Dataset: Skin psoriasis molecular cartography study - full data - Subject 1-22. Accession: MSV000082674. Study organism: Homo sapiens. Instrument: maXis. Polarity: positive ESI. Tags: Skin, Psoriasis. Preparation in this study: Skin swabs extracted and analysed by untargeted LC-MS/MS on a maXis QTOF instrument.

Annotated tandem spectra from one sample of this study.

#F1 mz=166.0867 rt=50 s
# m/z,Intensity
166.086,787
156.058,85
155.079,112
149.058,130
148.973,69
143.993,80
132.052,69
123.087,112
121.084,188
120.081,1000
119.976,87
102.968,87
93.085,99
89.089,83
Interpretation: Ion C9H12NO2+, likely [M+H]+ of C9H11NO2; structure open. (p = 0.90).
Structure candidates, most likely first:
- Cinnamic acid, O=C(O)C=Cc1ccccc1 as [M+NH4]+ 17%
- Phenylalanine, NC(Cc1ccccc1)C(=O)O as [M+H]+ 8%
- not listed 75%

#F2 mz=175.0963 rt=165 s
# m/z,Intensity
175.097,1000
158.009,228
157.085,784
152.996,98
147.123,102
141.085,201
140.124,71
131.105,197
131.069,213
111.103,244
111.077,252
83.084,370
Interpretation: Ion C8H15O4+, likely [M+H]+ of C8H14O4; structure open. (p = 0.97).
Structure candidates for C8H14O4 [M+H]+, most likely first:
- Suberic acid, O=C(O)CCCCCCC(=O)O 26%
- 5,5-dihydroxy-2,4,4-trimethylpent-2-enoic acid, CC(=CC(C)(C)C(O)O)C(=O)O 3%
- not listed 71%

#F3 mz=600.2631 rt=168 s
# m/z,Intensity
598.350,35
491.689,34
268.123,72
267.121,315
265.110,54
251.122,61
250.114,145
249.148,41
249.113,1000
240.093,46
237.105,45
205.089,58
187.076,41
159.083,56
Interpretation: Formula C28H38O13, ion [M+NH4]+. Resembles Lyoniresinol 9'-glucoside (COc1cc(C2c3c(cc(OC)c(O)c3OC)CC(CO)C2COC2OC(CO)C(O)C(O)C2O)cc(OC)c1O) but not peak for peak; possibly an isomer. Ambiguous: COc1cc(C2c3cc(OC)c(OC4OC(CO)C(O)C(O)C4O)c(OC)c3CC(CO)C2CO)cc(OC)c1O fits too. Compound class: Lignan glycosides.

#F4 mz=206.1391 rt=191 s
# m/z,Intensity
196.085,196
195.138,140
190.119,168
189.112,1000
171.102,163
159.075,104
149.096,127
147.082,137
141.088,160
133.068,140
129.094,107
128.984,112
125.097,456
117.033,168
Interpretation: The ion is C9H20NO4+. (p = 0.93)

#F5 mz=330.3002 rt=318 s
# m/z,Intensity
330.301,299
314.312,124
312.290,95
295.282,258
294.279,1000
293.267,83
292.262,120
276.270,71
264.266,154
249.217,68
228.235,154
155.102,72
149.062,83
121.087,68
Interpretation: Peaks explained: 312.290 C19H38NO2+, 294.279 C19H36NO+. The ion is C19H40NO3+. (p = 0.94)

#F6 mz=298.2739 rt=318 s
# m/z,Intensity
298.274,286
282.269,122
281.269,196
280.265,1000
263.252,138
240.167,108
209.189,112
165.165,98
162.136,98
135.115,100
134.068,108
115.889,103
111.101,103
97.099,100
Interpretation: The ion is C18H36NO2+. (p = 0.98)

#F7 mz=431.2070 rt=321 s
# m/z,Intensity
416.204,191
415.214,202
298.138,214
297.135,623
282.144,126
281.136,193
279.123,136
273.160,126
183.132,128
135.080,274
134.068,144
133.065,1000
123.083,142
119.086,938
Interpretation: Assigned ions: 297.135 C15H21O6+, 135.080 C9H11O+, 133.065 C9H9O+, 119.086 C9H11+. The ion is C24H31O7+. (p = 0.92)

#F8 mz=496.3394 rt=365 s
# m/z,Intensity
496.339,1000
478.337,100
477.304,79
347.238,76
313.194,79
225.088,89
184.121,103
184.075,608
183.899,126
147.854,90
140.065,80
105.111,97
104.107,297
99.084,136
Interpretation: LPC 16:0, C24H50NO7P, [M+H]+; lysophosphatidylcholine by its class-specific fragments. The spectrum gives chain length, not branching or attachment site.

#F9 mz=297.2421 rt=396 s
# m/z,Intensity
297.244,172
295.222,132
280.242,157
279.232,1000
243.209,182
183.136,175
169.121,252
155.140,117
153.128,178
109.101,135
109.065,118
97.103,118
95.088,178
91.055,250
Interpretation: The ion is C18H33O3+. (p = 0.99)

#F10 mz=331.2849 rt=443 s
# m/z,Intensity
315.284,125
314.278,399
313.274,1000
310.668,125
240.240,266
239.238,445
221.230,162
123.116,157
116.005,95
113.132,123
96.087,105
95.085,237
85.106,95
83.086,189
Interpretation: The ion is C19H39O4+. (p = 0.99)

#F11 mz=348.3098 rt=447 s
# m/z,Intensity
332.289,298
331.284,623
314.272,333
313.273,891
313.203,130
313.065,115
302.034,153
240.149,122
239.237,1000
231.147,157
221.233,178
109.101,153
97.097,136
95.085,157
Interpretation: The ion is C19H42NO4+. (p = 0.98)
